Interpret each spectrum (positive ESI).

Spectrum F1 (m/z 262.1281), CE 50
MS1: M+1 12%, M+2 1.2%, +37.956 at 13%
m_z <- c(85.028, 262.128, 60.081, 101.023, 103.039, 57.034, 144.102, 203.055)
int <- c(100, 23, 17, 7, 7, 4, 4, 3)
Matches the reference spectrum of CAR 4:1;O2: C11H19NO6, ion [M+H]+. Only the carbons, unsaturation and extra oxygens of the chain are known. Belongs to acylcarnitine. RT = 7.6 min.
Fragment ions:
57.034: C3H5O+
60.081: C3H10N+
85.028: C4H5O2+
101.023: C4H5O3+
103.039: C4H7O3+
144.102: C7H14NO2+
203.055: C8H11O6+ loss of C3H9N
262.128: precursor

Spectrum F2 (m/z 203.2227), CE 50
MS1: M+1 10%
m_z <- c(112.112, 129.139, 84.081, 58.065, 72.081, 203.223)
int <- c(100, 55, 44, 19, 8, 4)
C10H26N4, seen as [M+H]+. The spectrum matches Spermine, NCCCNCCCCNCCCN (MSI level 2). Belongs to Organonitrogen compounds. RT = 7.5 min.
Fragment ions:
58.065: C3H8N+
72.081: C4H10N+
84.081: C5H10N+
129.139: C7H17N2+ (*CCCCNCCCN)
203.223: precursor

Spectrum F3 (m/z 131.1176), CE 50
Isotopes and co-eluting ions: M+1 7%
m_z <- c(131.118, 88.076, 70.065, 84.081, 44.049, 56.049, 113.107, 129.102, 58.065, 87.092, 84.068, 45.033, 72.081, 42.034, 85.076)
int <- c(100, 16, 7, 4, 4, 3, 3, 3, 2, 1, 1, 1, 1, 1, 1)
[M+H]+, C6H14N2O, OCCN1CCNCC1, 1-Piperazineethanol [level 2]. RT = 7.8 min.
Fragment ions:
42.034: C2H4N+ loss of C4H11NO
44.049: C2H6N+ loss of C4H9NO
45.033: C2H5O+ loss of C4H10N2
56.049: C3H6N+ loss of C3H9NO
58.065: C3H8N+ loss of C3H7NO
70.065: C4H8N+ loss of C2H7NO
72.081: C4H10N+ loss of C2H5NO
84.081: C5H10N+ loss of CH5NO
85.076: C4H9N2+ loss of C2H6O
87.092: C4H11N2+ loss of C2H4O
88.076: C4H10NO+ loss of C2H5N
113.107: C6H13N2+ loss of H2O
131.118: precursor

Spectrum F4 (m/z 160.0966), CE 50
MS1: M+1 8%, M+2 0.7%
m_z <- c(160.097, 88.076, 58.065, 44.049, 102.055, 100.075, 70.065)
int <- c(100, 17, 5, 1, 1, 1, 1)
The ion is C7H14NO3+. Confidence 1.00. RT = 7.0 min.
Fragment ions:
44.049: C2H6N+
58.065: C3H8N+
88.076: C4H10NO+ loss of C3H4O2
100.075: C5H10NO+ loss of C2H4O2
102.055: C4H8NO2+ loss of C3H6O
160.097: precursor

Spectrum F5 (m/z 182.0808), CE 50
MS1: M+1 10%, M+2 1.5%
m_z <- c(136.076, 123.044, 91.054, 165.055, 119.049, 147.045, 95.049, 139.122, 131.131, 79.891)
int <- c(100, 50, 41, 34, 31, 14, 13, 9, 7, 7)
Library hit: Tyrosine; C9H11NO3; [M+H]+; NC(Cc1ccc(O)cc1)C(=O)O. RT = 7.6 min.
Fragment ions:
91.054: C7H7+ loss of C2H5NO3
95.049: C6H7O+ loss of C3H5NO2
119.049: C8H7O+ loss of CH5NO2
123.044: C7H7O2+ loss of C2H5NO
136.076: C8H10NO+ loss of CH2O2
147.045: C9H7O2+ loss of H2O + NH3
165.055: C9H9O3+ loss of NH3

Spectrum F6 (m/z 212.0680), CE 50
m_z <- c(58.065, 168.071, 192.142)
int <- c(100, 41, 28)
The ion is C8H15KNO3+. Another ion of the same compound would help confirm this. Confidence 0.97. RT = 7.1 min.
Fragment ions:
58.065: C3H8N+

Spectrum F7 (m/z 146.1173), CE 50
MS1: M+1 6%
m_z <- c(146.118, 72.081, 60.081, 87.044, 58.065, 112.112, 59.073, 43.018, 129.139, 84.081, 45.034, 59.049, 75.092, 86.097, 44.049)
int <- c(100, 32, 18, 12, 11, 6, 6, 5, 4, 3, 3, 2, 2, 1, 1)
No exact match. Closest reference: Valine betaine, CC(C)C(C(=O)[O-])[N+](C)(C)C ([M+H]+ 160.1332), shifted by -14.0157 (-CH2). So [M+H]+ of C7H15NO2. The scaffold is a hypothesis. RT = 7.3 min.
Fragment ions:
43.018: C2H3O+
44.049: C2H6N+
45.034: C2H5O+
58.065: C3H8N+ loss of C4H8O2
59.049: C3H7O+ loss of C4H9NO
60.081: C3H10N+ loss of C4H6O2
72.081: C4H10N+ loss of C3H6O2
86.097: C5H12N+ loss of C2H4O2
87.044: C4H7O2+ loss of C3H9N
146.118: precursor

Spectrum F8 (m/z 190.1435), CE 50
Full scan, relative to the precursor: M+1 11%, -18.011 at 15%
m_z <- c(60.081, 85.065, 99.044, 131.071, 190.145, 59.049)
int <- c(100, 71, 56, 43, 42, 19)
The ion is C9H20NO3+. Confidence 0.99. RT = 7.5 min.
Fragment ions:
59.049: C3H7O+
60.081: C3H10N+
85.065: C5H9O+
99.044: C5H7O2+ loss of C4H13NO
131.071: C6H11O3+ loss of C3H9N
190.145: precursor

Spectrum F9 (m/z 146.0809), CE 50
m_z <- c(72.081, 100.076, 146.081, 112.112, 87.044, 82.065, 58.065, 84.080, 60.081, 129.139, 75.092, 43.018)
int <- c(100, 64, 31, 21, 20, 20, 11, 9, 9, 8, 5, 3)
C6H12NO3+; most likely C6H11NO3 as [M+H]+. No structure assigned. Class: Carboxylic acids and derivatives. Confidence 0.91. RT = 7.1 min.
Fragment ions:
58.065: C3H8N+ loss of C3H4O3
60.081: C3H10N+ loss of C3H2O3
72.081: C4H10N+ loss of C2H2O3
82.065: C5H8N+ loss of CH2O2 + H2O
84.080: C5H10N+ loss of CH2O3
87.044: C4H7O2+ loss of C2H5NO
100.076: C5H10NO+ loss of CH2O2
146.081: precursor

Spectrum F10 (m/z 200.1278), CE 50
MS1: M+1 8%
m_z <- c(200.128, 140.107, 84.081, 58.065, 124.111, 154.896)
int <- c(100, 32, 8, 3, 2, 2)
The ion is C10H18NO3+. Confidence 0.99. RT = 7.1 min.
Fragment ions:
58.065: C3H8N+
84.081: C5H10N+
140.107: C8H14NO+ loss of C2H4O2
200.128: precursor

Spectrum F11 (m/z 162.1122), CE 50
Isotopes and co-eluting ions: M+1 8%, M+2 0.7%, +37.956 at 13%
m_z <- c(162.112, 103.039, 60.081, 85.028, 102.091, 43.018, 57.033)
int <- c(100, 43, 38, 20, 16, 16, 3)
The ion is C7H16NO3+. Class: Organonitrogen compounds. Confidence 1.00. RT = 7.5 min.
Fragment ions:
43.018: C2H3O+
57.033: C3H5O+
60.081: C3H10N+
85.028: C4H5O2+ loss of C3H11NO
102.091: C5H12NO+ loss of C2H4O2
103.039: C4H7O3+ loss of C3H9N
162.112: precursor

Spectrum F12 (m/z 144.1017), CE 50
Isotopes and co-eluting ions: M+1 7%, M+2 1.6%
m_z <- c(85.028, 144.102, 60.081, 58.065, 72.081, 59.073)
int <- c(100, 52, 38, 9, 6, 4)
The ion is C7H14NO2+. Confidence 1.00. RT = 7.4 min.
Fragment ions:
58.065: C3H8N+ loss of C4H6O2
60.081: C3H10N+ loss of C4H4O2
72.081: C4H10N+ loss of C3H4O2
85.028: C4H5O2+ loss of C3H9N
144.102: precursor

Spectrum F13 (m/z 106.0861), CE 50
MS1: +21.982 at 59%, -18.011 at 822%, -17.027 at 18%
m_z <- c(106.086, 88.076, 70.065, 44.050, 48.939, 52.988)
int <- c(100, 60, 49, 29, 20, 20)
C4H12NO2+; most likely C4H11NO2 as [M+H]+. No structure assigned. Confidence 0.92. RT = 7.0 min.
Ranked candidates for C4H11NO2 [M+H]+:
1-(hydroxymethylamino)propan-2-ol, CC(O)CNCO (15%)
Diethanolamine, OCCNCCO (8%)
not listed (77%)
Fragment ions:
44.050: C2H6N+ loss of C2H6O2
70.065: C4H8N+ loss of 2 H2O
88.076: C4H10NO+ loss of H2O
106.086: precursor

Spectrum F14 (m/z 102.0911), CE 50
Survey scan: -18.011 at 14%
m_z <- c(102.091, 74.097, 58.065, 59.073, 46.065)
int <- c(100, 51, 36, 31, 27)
The ion is C5H12NO+. Possibly formed in the source. Confidence 1.00. RT = 7.5 min.
Fragment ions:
46.065: C2H8N+ loss of C3H4O
58.065: C3H8N+ loss of C2H4O
74.097: C4H12N+ loss of CO
102.091: precursor

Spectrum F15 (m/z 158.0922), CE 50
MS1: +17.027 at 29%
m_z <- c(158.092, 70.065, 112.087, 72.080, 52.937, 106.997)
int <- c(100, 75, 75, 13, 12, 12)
C6H12N3O2+; most likely C6H11N3O2 as [M+H]+. No structure assigned. Confidence 0.95. RT = 7.1 min.
Fragment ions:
70.065: C4H8N+ loss of C2H4N2O2
72.080: C4H10N+ loss of C2H2N2O2
112.087: C5H10N3+ loss of CH2O2
158.092: precursor

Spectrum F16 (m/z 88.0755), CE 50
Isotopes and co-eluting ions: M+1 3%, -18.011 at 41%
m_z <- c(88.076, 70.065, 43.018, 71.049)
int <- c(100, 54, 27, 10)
C4H10NO+; most likely C4H9NO as [M+H]+. No structure assigned. Confidence 0.95. RT = 7.3 min.
Ranked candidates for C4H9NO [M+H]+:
3-aminobutan-2-one, CC(=O)C(C)N (12%)
4-iminobutan-2-ol, CC(O)CC=N (3%)
not listed (85%)
Fragment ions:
43.018: C2H3O+ loss of C2H7N
70.065: C4H8N+ loss of H2O
71.049: C4H7O+ loss of NH3
88.076: precursor

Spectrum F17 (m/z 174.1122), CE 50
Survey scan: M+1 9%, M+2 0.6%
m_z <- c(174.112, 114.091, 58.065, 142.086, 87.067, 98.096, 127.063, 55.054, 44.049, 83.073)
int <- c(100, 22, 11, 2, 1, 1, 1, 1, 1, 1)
The ion is C8H16NO3+. Confidence 1.00. RT = 7.1 min.
Ranked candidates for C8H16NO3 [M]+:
COC(=O)C1CC(O)C[N+]1(C)C (in silico) (12%)
COC(=O)C1C(O)CC[N+]1(C)C (in silico) (7%)
not listed (81%)
Fragment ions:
58.065: C3H8N+
98.096: C6H12N+ loss of C2H4O3
114.091: C6H12NO+ loss of C2H4O2
142.086: C7H12NO2+ loss of CH4O
174.112: precursor

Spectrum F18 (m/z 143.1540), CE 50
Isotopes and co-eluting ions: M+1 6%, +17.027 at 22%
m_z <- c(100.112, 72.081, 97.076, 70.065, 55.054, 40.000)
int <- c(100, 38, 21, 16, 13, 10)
The ion is C8H19N2+. Confidence 0.99. RT = 7.4 min.
Fragment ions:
55.054: C4H7+ loss of C4H12N2
70.065: C4H8N+ loss of C4H11N
72.081: C4H10N+ loss of C4H9N
100.112: C6H14N+ loss of C2H5N

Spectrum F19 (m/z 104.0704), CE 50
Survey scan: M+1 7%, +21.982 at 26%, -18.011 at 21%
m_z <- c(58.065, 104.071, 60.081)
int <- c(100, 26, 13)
C4H10NO2+; most likely C4H9NO2 as [M+H]+. No structure assigned. Class: Carboxylic acids and derivatives. Confidence 0.98. RT = 6.9 min.
Ranked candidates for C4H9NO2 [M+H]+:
2-aminobutyric acid, CCC(N)C(=O)O (28%)
Dimethylglycine, CN(C)CC(=O)O (4%)
N-Ethylglycine, CCNCC(=O)O (3%)
not listed (65%)
Fragment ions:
58.065: C3H8N+ loss of CH2O2
60.081: C3H10N+ loss of CO2
104.071: precursor

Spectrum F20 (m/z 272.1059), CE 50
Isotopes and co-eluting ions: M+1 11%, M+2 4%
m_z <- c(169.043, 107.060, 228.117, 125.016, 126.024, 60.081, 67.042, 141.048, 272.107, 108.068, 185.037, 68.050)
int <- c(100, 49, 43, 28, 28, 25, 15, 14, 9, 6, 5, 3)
The ion is C11H18N3O3S+. Class: Carboxylic acids and derivatives. Confidence 1.00. RT = 6.8 min.
Fragment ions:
60.081: C3H10N+
107.060: C6H7N2+
125.016: C5H5N2S+
126.024: C5H6N2S+•
141.048: C6H9N2S+
169.043: C7H9N2OS+
185.037: C7H9N2O2S+ loss of C4H9NO
228.117: C10H18N3OS+ loss of CO2
272.107: precursor

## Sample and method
Sample origin: Homo sapiens (uninfected)
Acquired on: Thermo Orbitrap Exploris 240
Sample metadata: time: 12 h; health: uninfected; material: red blood cells; treatment: vehicle (DMSO); chromatography: HILIC; Atlantis Premier BEH Z-HILIC (100 x 2.1mm, 1.7um)
Title: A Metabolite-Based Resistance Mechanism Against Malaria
